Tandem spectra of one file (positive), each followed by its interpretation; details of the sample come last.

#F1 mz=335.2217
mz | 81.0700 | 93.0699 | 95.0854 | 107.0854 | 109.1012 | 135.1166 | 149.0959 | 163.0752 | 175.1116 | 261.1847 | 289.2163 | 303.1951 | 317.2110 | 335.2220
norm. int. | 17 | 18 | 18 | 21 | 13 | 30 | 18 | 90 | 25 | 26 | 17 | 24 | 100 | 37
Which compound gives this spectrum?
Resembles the [M+H-2H2O]+ spectrum of FA 18:2;O3 (m/z 293.2111); the precursor differs by +C2H2O. (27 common, 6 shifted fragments) That gives C20H31O4+. The link is tentative. Elutes at 10.4 min.
Fragment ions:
  335.2220 precursor
  317.2110 C20H29O3+
  289.2163 C19H29O2+
  175.1116 C12H15O+
  163.0752 C10H11O2+
  149.0959 C10H13O+
  135.1166 C10H15+
  109.1012 C8H13+
  107.0854 C8H11+
  95.0854 C7H11+
  93.0699 C7H9+
  81.0700 C6H9+

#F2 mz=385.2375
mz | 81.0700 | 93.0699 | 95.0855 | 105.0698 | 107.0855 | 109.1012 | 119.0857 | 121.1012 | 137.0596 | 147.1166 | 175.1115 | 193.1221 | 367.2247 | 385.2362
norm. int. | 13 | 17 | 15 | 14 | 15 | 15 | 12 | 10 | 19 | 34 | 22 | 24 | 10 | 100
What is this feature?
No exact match. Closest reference: a known compound, CC1(C(=O)O)CCC2(C)CCC3(C)C(=C2C1)CC(=O)C1C2(C)CCC(=O)C(C)(C)C2CCC13C ([M+H]+ 469.3312), shifted by -84.0939 (-C6H12). 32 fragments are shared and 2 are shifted. Likely C24H32O4, observed as [M+H]+. Treat the relationship as a lead only. Elutes at 10.5 min.
Fragment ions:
  385.2362 precursor
  175.1115 C12H15O+
  147.1166 C11H15+
  119.0857 C9H11+
  109.1012 C8H13+
  107.0855 C8H11+
  105.0698 C8H9+
  95.0855 C7H11+
  93.0699 C7H9+
  81.0700 C6H9+

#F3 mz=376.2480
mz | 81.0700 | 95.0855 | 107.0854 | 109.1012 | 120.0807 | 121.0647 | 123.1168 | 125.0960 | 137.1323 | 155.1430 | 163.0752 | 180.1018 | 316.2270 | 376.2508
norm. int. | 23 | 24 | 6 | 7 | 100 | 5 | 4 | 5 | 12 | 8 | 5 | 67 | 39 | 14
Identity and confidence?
The ion is C22H34NO4+. Likely class: Carboxylic acids and derivatives. Elutes at 10.6 min.
Fragment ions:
  376.2508 precursor
  316.2270 C20H30NO2+
  180.1018 C10H14NO2+
  163.0752 C10H11O2+
  155.1430 C10H19O+
  137.1323 C10H17+
  125.0960 C8H13O+
  123.1168 C9H15+
  121.0647 C8H9O+
  120.0807 C8H10N+
  109.1012 C8H13+
  107.0854 C8H11+
  95.0855 C7H11+
  81.0700 C6H9+

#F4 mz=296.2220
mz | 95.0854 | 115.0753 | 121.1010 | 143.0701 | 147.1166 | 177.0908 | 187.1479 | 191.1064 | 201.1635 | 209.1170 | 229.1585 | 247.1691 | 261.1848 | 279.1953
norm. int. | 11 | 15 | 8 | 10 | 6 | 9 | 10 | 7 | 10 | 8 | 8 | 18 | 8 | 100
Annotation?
The ion is C17H30NO3+. Elutes at 10.6 min.
Fragment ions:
  279.1953 C17H27O3+
  261.1848 C17H25O2+
  247.1691 C16H23O2+
  229.1585 C16H21O+
  209.1170 C12H17O3+
  201.1635 C15H21+
  187.1479 C14H19+
  147.1166 C11H15+
  143.0701 C7H11O3+
  115.0753 C6H11O2+
  95.0854 C7H11+

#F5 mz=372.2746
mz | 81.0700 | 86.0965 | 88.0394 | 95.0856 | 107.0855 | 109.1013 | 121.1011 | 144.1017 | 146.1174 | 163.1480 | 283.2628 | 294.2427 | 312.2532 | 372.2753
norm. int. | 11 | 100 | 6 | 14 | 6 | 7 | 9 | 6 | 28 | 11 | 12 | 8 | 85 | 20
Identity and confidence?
Ion C20H38NO5+, likely [M+H]+ of C20H37NO5; structure open. Likely class: Carboxylic acids and derivatives. Elutes at 10.6 min.
Fragment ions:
  372.2753 precursor
  312.2532 C18H34NO3+
  294.2427 C18H32NO2+
  283.2628 C18H35O2+
  163.1480 C12H19+
  146.1174 C7H16NO2+
  144.1017 C7H14NO2+
  109.1013 C8H13+
  107.0855 C8H11+
  95.0856 C7H11+
  88.0394 C3H6NO2+
  86.0965 C5H12N+
  81.0700 C6H9+

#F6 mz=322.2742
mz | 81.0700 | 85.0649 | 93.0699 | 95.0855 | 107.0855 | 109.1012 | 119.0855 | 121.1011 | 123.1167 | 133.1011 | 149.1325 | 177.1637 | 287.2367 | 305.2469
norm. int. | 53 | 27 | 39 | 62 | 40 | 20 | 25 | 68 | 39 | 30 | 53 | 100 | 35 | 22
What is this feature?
The ion is C20H36NO2+. Elutes at 10.8 min.
Fragment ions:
  305.2469 C20H33O2+
  287.2367 C20H31O+
  177.1637 C13H21+
  149.1325 C11H17+
  133.1011 C10H13+
  123.1167 C9H15+
  119.0855 C9H11+
  109.1012 C8H13+
  107.0855 C8H11+
  95.0855 C7H11+
  93.0699 C7H9+
  85.0649 C5H9O+
  81.0700 C6H9+

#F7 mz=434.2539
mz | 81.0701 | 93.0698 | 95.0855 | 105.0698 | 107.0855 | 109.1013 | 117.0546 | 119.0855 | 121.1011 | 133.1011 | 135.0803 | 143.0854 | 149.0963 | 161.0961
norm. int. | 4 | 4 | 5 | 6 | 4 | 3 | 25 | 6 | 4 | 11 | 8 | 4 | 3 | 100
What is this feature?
The ion is C24H36NO6+. Elutes at 10.8 min.
Fragment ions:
  161.0961 C11H13O+
  135.0803 C9H11O+
  133.1011 C10H13+
  119.0855 C9H11+
  117.0546 C5H9O3+
  105.0698 C8H9+
  95.0855 C7H11+
  81.0701 C6H9+

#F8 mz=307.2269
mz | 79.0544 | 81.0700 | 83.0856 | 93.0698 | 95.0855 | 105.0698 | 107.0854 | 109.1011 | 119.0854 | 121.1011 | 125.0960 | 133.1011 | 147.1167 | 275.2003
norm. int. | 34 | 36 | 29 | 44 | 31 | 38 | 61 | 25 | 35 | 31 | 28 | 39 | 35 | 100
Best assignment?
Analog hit: FA 18:2;O3 | [M+H-2H2O]+ | delta +14.0157 | +CH2. 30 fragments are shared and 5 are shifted. That gives C19H31O3+. Most simply one more CH2 (methylated form or homolog), position undetermined. The scaffold is a hypothesis. Elutes at 10.8 min.
Fragment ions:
  275.2003 C18H27O2+
  147.1167 C11H15+
  133.1011 C10H13+
  125.0960 C8H13O+
  119.0854 C9H11+
  109.1011 C8H13+
  107.0854 C8H11+
  105.0698 C8H9+
  95.0855 C7H11+
  93.0698 C7H9+
  83.0856 C6H11+
  81.0700 C6H9+
  79.0544 C6H7+

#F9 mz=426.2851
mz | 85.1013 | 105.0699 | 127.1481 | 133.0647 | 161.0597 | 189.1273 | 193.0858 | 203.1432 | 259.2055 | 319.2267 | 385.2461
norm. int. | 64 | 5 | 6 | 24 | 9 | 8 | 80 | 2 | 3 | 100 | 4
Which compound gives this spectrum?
The ion is C23H40NO6+. Elutes at 10.9 min.
Fragment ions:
  319.2267 C20H31O3+
  193.0858 C11H13O3+
  189.1273 C13H17O+
  161.0597 C10H9O2+
  133.0647 C9H9O+
  127.1481 C9H19+
  105.0699 C8H9+
  85.1013 C6H13+

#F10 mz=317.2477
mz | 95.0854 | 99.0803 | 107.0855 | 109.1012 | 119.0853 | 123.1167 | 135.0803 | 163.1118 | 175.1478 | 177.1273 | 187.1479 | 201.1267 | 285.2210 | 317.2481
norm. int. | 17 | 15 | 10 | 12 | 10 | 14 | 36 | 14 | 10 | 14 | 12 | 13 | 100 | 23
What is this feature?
Ion C21H33O2+, likely [M+H]+ of C21H32O2; structure open. Elutes at 11.0 min.
Ranked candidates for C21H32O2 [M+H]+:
  COCC1=C2CC3(C)CCC(C(C)C)=C3CC(=O)C(C)C2CC1: 0.10
  none of these: 0.90
Fragment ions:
  317.2481 precursor
  285.2210 C20H29O+
  201.1267 C14H17O+
  187.1479 C14H19+
  177.1273 C12H17O+
  175.1478 C13H19+
  163.1118 C11H15O+
  135.0803 C9H11O+
  123.1167 C9H15+
  119.0853 C9H11+
  109.1012 C8H13+
  107.0855 C8H11+
  99.0803 C6H11O+
  95.0854 C7H11+

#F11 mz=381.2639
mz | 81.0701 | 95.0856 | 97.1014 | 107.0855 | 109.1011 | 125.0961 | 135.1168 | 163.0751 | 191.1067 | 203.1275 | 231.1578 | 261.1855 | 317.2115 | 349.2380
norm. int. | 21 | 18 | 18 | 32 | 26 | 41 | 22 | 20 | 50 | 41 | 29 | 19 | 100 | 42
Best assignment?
The ion is C22H37O5+. Elutes at 11.0 min.
Fragment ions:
  349.2380 C21H33O4+
  317.2115 C20H29O3+
  261.1855 C17H25O2+
  203.1275 C10H19O4+
  191.1067 C12H15O2+
  163.0751 C10H11O2+
  135.1168 C10H15+
  125.0961 C8H13O+
  109.1011 C8H13+
  107.0855 C8H11+
  97.1014 C7H13+
  95.0856 C7H11+
  81.0701 C6H9+

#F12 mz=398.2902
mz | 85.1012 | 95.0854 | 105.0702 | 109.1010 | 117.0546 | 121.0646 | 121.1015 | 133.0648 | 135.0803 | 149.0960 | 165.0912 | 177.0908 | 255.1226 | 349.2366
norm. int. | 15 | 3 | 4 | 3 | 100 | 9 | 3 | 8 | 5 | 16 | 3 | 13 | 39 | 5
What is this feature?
The ion is C22H40NO5+. Likely class: Phenol ethers. Elutes at 11.1 min.
Fragment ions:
  349.2366 C21H33O4+
  255.1226 C13H19O5+
  177.0908 C11H13O2+
  149.0960 C10H13O+
  135.0803 C9H11O+
  133.0648 C9H9O+
  121.0646 C8H9O+
  117.0546 C5H9O3+
  85.1012 C6H13+

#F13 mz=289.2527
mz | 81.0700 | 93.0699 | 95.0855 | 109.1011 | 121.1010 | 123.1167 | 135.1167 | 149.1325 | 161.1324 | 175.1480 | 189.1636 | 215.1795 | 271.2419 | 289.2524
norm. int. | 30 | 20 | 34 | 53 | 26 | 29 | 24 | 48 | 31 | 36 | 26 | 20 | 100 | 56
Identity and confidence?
Ion C20H33O+, likely [M+H]+ of C20H32O; structure open. Likely class: Prenol lipids. Elutes at 11.2 min.
Fragment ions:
  289.2524 precursor
  271.2419 C20H31+
  215.1795 C16H23+
  189.1636 C14H21+
  175.1480 C13H19+
  161.1324 C12H17+
  149.1325 C11H17+
  135.1167 C10H15+
  123.1167 C9H15+
  109.1011 C8H13+
  95.0855 C7H11+
  93.0699 C7H9+
  81.0700 C6H9+

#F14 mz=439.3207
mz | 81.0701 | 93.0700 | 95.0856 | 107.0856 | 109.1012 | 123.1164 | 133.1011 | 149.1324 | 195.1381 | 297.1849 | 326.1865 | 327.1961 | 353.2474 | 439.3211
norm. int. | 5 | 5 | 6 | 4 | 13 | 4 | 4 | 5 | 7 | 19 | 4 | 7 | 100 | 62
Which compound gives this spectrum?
The ion is C29H43O3+. Elutes at 11.2 min.
Fragment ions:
  439.3211 precursor
  353.2474 C24H33O2+
  327.1961 C21H27O3+
  297.1849 C20H25O2+
  195.1381 C12H19O2+
  149.1324 C11H17+
  123.1164 C9H15+
  109.1012 C8H13+
  107.0856 C8H11+
  95.0856 C7H11+
  93.0700 C7H9+
  81.0701 C6H9+

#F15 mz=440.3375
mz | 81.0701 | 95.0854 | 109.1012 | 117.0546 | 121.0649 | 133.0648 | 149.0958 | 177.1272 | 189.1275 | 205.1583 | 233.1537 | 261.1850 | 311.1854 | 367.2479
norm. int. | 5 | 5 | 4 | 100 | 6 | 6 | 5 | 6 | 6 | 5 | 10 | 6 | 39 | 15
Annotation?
Ion C25H46NO5+, likely [M+NH4]+ of C25H42O5; structure open. Elutes at 11.3 min.
Fragment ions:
  367.2479 C21H35O5+
  311.1854 C17H27O5+
  233.1537 C15H21O2+
  205.1583 C14H21O+
  189.1275 C13H17O+
  177.1272 C12H17O+
  149.0958 C10H13O+
  133.0648 C9H9O+
  121.0649 C8H9O+
  117.0546 C5H9O3+
  109.1012 C8H13+
  95.0854 C7H11+
  81.0701 C6H9+

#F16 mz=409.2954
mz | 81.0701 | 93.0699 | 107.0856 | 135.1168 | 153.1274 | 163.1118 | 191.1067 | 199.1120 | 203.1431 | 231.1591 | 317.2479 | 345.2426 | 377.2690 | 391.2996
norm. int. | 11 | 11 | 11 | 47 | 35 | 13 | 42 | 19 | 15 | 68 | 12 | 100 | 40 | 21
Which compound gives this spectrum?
The ion is C24H41O5+. Elutes at 11.3 min.
Fragment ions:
  377.2690 C23H37O4+
  345.2426 C22H33O3+
  317.2479 C21H33O2+
  231.1591 C12H23O4+
  203.1431 C14H19O+
  199.1120 C14H15O+
  191.1067 C12H15O2+
  163.1118 C11H15O+
  153.1274 C10H17O+
  135.1168 C10H15+
  107.0856 C8H11+
  93.0699 C7H9+
  81.0701 C6H9+

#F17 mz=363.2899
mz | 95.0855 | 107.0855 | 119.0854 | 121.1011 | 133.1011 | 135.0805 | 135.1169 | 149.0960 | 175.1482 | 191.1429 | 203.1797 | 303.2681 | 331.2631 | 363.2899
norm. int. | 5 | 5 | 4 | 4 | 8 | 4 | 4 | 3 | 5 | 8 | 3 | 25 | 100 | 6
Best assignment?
The ion is C23H39O3+. Elutes at 11.3 min.
Fragment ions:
  363.2899 precursor
  331.2631 C22H35O2+
  303.2681 C21H35O+
  191.1429 C13H19O+
  175.1482 C13H19+
  135.1169 C10H15+
  135.0805 C9H11O+
  133.1011 C10H13+
  119.0854 C9H11+
  107.0855 C8H11+
  95.0855 C7H11+

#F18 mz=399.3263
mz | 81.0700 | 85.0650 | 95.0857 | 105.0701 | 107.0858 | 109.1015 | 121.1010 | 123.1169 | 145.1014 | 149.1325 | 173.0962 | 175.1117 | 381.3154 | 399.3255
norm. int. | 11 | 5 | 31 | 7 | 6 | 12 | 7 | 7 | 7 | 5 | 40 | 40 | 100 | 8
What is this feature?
The ion is C27H43O2+. Likely class: Steroids and steroid derivatives. Elutes at 11.4 min.
Ranked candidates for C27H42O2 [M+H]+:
  CC(C)CCCC(C)C1CCC2C3=C(CCC21C)C1(C)CCC(O)CC1=CC3=O: 0.12
  none of these: 0.88
Fragment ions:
  399.3255 precursor
  381.3154 C27H41O+
  175.1117 C12H15O+
  173.0962 C12H13O+
  149.1325 C11H17+
  145.1014 C11H13+
  123.1169 C9H15+
  109.1015 C8H13+
  107.0858 C8H11+
  105.0701 C8H9+
  95.0857 C7H11+
  85.0650 C5H9O+
  81.0700 C6H9+

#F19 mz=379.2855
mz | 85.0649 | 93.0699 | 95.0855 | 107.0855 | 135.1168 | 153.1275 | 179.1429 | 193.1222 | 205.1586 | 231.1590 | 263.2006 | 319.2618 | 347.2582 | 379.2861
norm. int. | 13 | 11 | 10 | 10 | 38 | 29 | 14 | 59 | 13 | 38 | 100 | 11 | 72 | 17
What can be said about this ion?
Ion C23H39O4+, likely [M+H]+ of C23H38O4; structure open. Elutes at 11.6 min.
Fragment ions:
  379.2861 precursor
  347.2582 C22H35O3+
  263.2006 C17H27O2+
  231.1590 C12H23O4+
  205.1586 C14H21O+
  193.1222 C12H17O2+
  179.1429 C12H19O+
  153.1275 C10H17O+
  135.1168 C10H15+
  107.0855 C8H11+
  95.0855 C7H11+
  93.0699 C7H9+
  85.0649 C5H9O+

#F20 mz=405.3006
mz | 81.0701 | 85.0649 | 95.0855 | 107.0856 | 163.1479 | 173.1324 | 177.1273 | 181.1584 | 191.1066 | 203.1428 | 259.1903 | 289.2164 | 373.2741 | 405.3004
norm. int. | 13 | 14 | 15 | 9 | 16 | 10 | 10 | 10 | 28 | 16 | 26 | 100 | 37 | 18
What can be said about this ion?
The ion is C25H41O4+. Elutes at 11.6 min.
Fragment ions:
  405.3004 precursor
  373.2741 C24H37O3+
  289.2164 C19H29O2+
  259.1903 C14H27O4+
  203.1428 C14H19O+
  191.1066 C12H15O2+
  181.1584 C12H21O+
  177.1273 C12H17O+
  173.1324 C13H17+
  163.1479 C12H19+
  107.0856 C8H11+
  95.0855 C7H11+
  85.0649 C5H9O+
  81.0701 C6H9+

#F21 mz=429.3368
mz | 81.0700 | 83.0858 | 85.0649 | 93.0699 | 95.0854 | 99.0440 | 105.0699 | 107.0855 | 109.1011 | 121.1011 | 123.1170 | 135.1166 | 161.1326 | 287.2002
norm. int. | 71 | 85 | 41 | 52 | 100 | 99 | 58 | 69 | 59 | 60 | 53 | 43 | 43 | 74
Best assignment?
The ion is C28H45O3+. Elutes at 11.8 min.
Fragment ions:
  287.2002 C19H27O2+
  161.1326 C12H17+
  135.1166 C10H15+
  123.1170 C9H15+
  109.1011 C8H13+
  107.0855 C8H11+
  105.0699 C8H9+
  99.0440 C5H7O2+
  95.0854 C7H11+
  93.0699 C7H9+
  85.0649 C5H9O+
  83.0858 C6H11+
  81.0700 C6H9+

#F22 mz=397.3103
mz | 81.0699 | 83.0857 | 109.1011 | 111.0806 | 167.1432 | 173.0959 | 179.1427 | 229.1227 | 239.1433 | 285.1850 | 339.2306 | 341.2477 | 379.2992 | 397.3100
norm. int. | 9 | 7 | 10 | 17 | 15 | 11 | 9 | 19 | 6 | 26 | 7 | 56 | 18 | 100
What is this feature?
Tentative composition C27H41O2+. Elutes at 11.9 min.
Fragment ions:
  397.3100 precursor
  379.2992 C27H39O+
  341.2477 C23H33O2+
  285.1850 C19H25O2+
  239.1433 C17H19O+
  229.1227 C15H17O2+
  179.1427 C12H19O+
  173.0959 C12H13O+
  167.1432 C11H19O+
  111.0806 C7H11O+
  109.1011 C8H13+
  83.0857 C6H11+
  81.0699 C6H9+

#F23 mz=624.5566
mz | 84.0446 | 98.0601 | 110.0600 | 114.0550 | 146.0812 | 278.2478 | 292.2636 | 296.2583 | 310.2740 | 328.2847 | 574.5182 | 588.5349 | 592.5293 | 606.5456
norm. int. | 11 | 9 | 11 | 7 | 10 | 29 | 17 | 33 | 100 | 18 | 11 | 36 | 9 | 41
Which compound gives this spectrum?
The ion is C38H74NO5+. Elutes at 13.0 min.
Fragment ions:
  606.5456 C38H72NO4+
  592.5293 C37H70NO4+
  588.5349 C38H70NO3+
  574.5182 C37H68NO3+
  328.2847 C19H38NO3+
  310.2740 C19H36NO2+
  296.2583 C18H34NO2+
  292.2636 C19H34NO+
  278.2478 C18H32NO+
  146.0812 C6H12NO3+
  114.0550 C5H8NO2+
  110.0600 C6H8NO+
  98.0601 C5H8NO+
  84.0446 C4H6NO+

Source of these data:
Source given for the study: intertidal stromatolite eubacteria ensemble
Mass spectrometer: Q Exactive
Material: pool water (dissolved organic matter)
Site: S2
Setting: stromatolite barrage pool
Method: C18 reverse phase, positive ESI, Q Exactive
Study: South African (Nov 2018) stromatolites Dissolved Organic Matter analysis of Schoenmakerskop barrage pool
